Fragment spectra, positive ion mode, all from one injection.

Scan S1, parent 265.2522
55.0547:0.19 = C4H7+
57.0705:0.10 = C4H9+
67.0546:0.19 = C5H7+ (C13H26O lost)
69.0703:0.31 = C5H9+ (C13H24O lost)
71.0859:0.09 = C5H11+ (C13H22O lost)
79.0544:0.07 = C6H7+ (C12H26O lost)
81.0701:0.39 = C6H9+ (C12H24O lost)
83.0856:0.53 = C6H11+ (C12H22O lost)
93.0700:0.08 = C7H9+ (C11H24O lost)
95.0854:0.62 = C7H11+ (C11H22O lost)
97.1013:0.31 = C7H13+ (C11H20O lost)
107.0854:0.16 = C8H11+ (C10H22O lost)
109.1011:0.28 = C8H13+ (C10H20O lost)
111.0806:0.06 = C7H11O+ (C11H22 lost)
111.1166:0.16 = C8H15+ (C10H18O lost)
121.1009:0.34 = C9H13+ (C9H20O lost)
123.1164:0.06 = C9H15+ (C9H18O lost)
129.9877:0.22
135.1168:0.35 = C10H15+ (C8H18O lost)
137.1324:0.07 = C10H17+ (C8H16O lost)
149.1327:0.19 = C11H17+ (C7H16O lost)
151.1484:0.06 = C11H19+ (C7H14O lost)
163.1479:0.11 = C12H19+ (C6H14O lost)
165.1638:0.05 = C12H21+ (C6H12O lost)
247.2410:0.45 = C18H31+ (H2O lost)
265.2524:1.00 = C18H33O+ precursor
-> C18H34O2, seen as [M+H-H2O]+: FA 18:1. Double-bond position and branching are not determined. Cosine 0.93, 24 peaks. RT 504 s.

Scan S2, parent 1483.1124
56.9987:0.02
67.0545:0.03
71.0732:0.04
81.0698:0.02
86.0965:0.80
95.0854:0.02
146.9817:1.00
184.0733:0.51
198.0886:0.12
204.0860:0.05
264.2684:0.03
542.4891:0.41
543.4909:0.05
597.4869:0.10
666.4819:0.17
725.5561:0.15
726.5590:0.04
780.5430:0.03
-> Unknown. RT 512 s.

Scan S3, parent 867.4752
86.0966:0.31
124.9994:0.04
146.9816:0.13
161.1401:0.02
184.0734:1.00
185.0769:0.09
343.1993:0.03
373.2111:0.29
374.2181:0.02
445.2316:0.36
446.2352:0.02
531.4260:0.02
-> No annotation. RT 479 s.

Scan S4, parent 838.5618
57.0704:0.02
60.0812:0.03
67.0546:0.03
71.0733:0.03
81.0700:0.03
86.0965:0.41 = C5H12N+
87.0999:0.03
95.0856:0.03
104.1071:0.03
109.1011:0.02
124.9998:0.04 = C2H6O4P+
146.9818:0.39
184.0733:1.00 = C5H15NO4P+
185.0769:0.03
654.6086:0.03
655.4882:0.02
655.6127:0.03
778.5988:0.03
-> Composition C46H81NO10P+; not identified further. RT 502 s.

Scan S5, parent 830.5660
57.0703:0.03
67.0546:0.06 = C5H7+
69.0701:0.05 = C5H9+
71.0733:0.05
79.0544:0.05 = C6H7+
81.0699:0.07 = C6H9+
83.0857:0.04
86.0965:0.69 = C5H12N+
91.0542:0.06 = C7H7+
93.0698:0.05 = C7H9+
95.0855:0.09 = C7H11+
97.1011:0.02
105.0699:0.04
107.0854:0.02
109.1012:0.03
119.0855:0.04
121.1014:0.03
124.9998:0.05
133.1012:0.02
135.1169:0.03
146.9818:1.00 = C2H5NaO4P+
184.0733:0.91
339.2888:0.04 = C21H39O3+
625.5208:0.02
647.5007:0.29
648.5035:0.05
771.4932:0.07 = C43H73NaO8P+ (C3H9N lost)
830.5668:0.03 = C46H82NNaO8P+ precursor
-> Composition C46H82NNaO8P+; not identified further. RT 497 s.

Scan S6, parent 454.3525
57.0704:0.25 = C4H9+
67.0546:0.44 = C5H7+
79.0544:0.39 = C6H7+
81.0700:0.70 = C6H9+
89.0597:0.86
91.0542:0.58 = C7H7+
93.0700:0.45 = C7H9+
95.0856:0.54 = C7H11+
99.0441:0.54 = C5H7O2+
105.0699:0.56 = C8H9+
107.0854:0.39 = C8H11+
117.0698:0.35 = C9H9+
119.0856:0.85 = C9H11+
121.1011:0.47 = C9H13+
131.0854:0.57 = C10H11+
133.0859:0.73
133.1010:0.82 = C10H13+
145.1011:0.36 = C11H13+
147.1167:0.37 = C11H15+
157.1010:0.37 = C12H13+
171.1167:0.54 = C13H15+
175.1482:0.30 = C13H19+
185.1326:0.44 = C14H17+
189.1636:0.40 = C14H21+
203.1796:1.00 = C15H23+
269.2261:0.89
287.2368:0.61
331.2627:0.65
-> Likely formula C26H44O5 ([M+NH4]+, ion C26H48NO5+). RT 472 s.
Candidates for C26H44O5 [M+NH4]+, with the chance of each: CCCCCC=CCC=CCC=CCC=CCCCC(=O)OCCOCCOCCO (in silico) 0.16; not listed 0.84

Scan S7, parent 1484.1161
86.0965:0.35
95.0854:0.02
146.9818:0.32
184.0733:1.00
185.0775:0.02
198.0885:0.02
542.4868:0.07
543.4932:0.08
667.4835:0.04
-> No confident match or formula. RT 514 s.

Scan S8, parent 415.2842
67.0545:0.23 = C5H7+
81.0700:0.32 = C6H9+
91.0542:0.20 = C7H7+
93.0699:0.28 = C7H9+
95.0855:0.27 = C7H11+
105.0698:0.18 = C8H9+
107.0856:0.22 = C8H11+
109.1012:0.21 = C8H13+
117.0699:0.19 = C9H9+
119.0855:0.26 = C9H11+
121.1011:0.31 = C9H13+
131.0855:0.33 = C10H11+
133.1011:0.30 = C10H13+
135.0804:0.19 = C9H11O+
145.1012:0.29 = C11H13+
147.1167:0.26 = C11H15+
159.1169:0.28 = C12H15+
161.1324:0.27 = C12H17+
171.1167:0.22 = C13H15+
173.1326:0.25 = C13H17+
175.1483:0.21 = C13H19+
185.1325:0.20 = C14H17+
215.1790:0.18 = C16H23+
227.1792:0.20 = C17H23+ (C9H16O4 lost)
269.2260:0.26 = C20H29+ (C6H10O4 lost)
293.2259:0.70 = C22H29+ (C4H10O4 lost)
311.2363:1.00 = C22H31O+ (C4H8O3 lost)
415.2843:0.64 = C26H39O4+ precursor
-> Ion formula probably C26H39O4+. RT 481 s.

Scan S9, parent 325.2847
55.0547:0.05 = C4H7+
57.0703:0.06 = C4H9+
61.0401:1.00
67.0545:0.05 = C5H7+
69.0702:0.13 = C5H9+
71.0858:0.04 = C5H11+
81.0700:0.10 = C6H9+
83.0856:0.13 = C6H11+
85.1012:0.03
93.0699:0.03
95.0855:0.12 = C7H11+
97.0649:0.03
97.1012:0.12 = C7H13+
100.0756:0.03
107.0855:0.04
109.1012:0.07 = C8H13+
111.0805:0.03
111.1168:0.06 = C8H15+
114.0913:0.03
121.1012:0.08 = C9H13+
123.1168:0.03
135.1168:0.08 = C10H15+ (C9H22N2O2 lost)
149.1325:0.06 = C11H17+ (C8H20N2O2 lost)
163.1482:0.03
247.2419:0.09 = C18H31+ (CH6N2O2 lost)
265.2522:0.11 = C18H33O+ (CH4N2O lost)
282.2787:0.19 = C18H36NO+ (HNCO lost)
325.2851:0.05 = C19H37N2O2+ precursor
-> Composition C19H37N2O2+; not identified further. Class: Carboximidic acids and derivatives. RT 480 s.

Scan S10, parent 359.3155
50.9775:0.03
55.0546:0.09 = C4H7+
56.9230:0.03
57.0340:0.04 = C3H5O+
57.0703:1.00 = C4H9+
67.0545:0.25 = C5H7+
69.0088:0.03
69.0702:0.14 = C5H9+
71.0858:0.74 = C5H11+
75.0444:0.04 = C3H7O2+
81.0701:0.60 = C6H9+
83.0855:0.26 = C6H11+
85.1013:0.65 = C6H13+
88.0172:0.03
95.0855:0.80 = C7H11+
97.1012:0.38 = C7H13+
109.1012:0.45 = C8H13+
111.1167:0.09 = C8H15+
123.1167:0.26 = C9H15+
137.1324:0.16 = C10H17+
163.0754:0.04
175.1485:0.06
285.2768:0.08
341.3052:0.73 = C21H41O3+ (H2O lost)
-> MG 18:0, C21H42O4, [M+H]+ (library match). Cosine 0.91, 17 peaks. RT 508 s.

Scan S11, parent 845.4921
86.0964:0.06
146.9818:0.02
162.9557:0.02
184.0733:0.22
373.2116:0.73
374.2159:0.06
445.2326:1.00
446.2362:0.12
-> Unassigned. RT 478 s.

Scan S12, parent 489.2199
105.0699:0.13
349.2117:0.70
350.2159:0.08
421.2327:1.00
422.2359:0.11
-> Not annotated. RT 485 s.
